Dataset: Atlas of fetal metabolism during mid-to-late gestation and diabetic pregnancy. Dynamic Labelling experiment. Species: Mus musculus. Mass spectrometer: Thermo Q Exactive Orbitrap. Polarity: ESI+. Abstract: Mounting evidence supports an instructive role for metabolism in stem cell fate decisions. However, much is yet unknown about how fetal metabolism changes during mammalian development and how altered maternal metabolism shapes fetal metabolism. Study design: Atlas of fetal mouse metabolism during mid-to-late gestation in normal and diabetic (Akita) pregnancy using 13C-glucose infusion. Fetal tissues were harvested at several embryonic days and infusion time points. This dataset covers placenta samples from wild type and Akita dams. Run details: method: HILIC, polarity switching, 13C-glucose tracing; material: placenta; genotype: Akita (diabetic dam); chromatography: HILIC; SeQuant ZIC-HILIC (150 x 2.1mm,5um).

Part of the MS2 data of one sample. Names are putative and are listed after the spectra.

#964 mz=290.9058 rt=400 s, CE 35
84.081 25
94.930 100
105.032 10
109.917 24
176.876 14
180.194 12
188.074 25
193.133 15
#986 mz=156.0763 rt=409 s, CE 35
95.061 6 C5H7N2+
110.071 100 C5H8N3+ histidine immonium
156.076 16 precursor
#1084 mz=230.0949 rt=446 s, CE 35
60.081 21 C3H10N+ protonated trimethylamine
127.032 100 C5H7N2S+
186.106 26 C8H16N3S+
#1090 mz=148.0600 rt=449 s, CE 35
84.045 100 C4H6NO+
102.055 37 C4H8NO2+
130.050 28 C5H8NO3+
148.060 9 precursor
#1162 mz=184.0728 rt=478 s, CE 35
60.081 11 C3H10N+
86.097 63 C5H12N+
98.984 3 H4O4P+
125.000 44 C2H6O4P+
184.073 100 precursor
#1234 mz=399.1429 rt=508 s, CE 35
56.050 6 C3H6N+
74.061 8 C3H8NO+
97.029 88 C5H5O2+
102.055 34 C4H8NO2+
136.062 100 C5H6N5+ protonated adenine
180.904 7
250.093 76 C10H12N5O3+
390.192 5

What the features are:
964 (290.9058): No annotation.
986 (156.0763): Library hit: histidine; C6H9N3O2; [M+H]+; NC(Cc1cnc[nH]1)C(=O)O.
1084 (230.0949): Ergothioneine, C9H15N3O2S, [M+H]+, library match (level 2). SMILES C[N+](C)(C)C(Cc1c[nH]c(=S)[nH]1)C(=O)[O-]
1090 (148.0600): C5H9NO4, seen as [M+H]+; assigned to glutamic acid, NC(CCC(=O)O)C(=O)O. Likely class: Carboxylic acids and derivatives. Confidence 0.94.
Chance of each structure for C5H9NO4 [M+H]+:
  glutamic acid, NC(CCC(=O)O)C(=O)O: 0.94
  other: 0.06
1162 (184.0728): The ion is C5H15NO4P+.
1234 (399.1429): C15H22N6O5S, seen as [M+H]+. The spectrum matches S-adenosyl-L-methionine, C[S+](CCC(N)C(=O)[O-])CC1OC(n2cnc3c(N)ncnc32)C(O)C1O (MSI level 2).
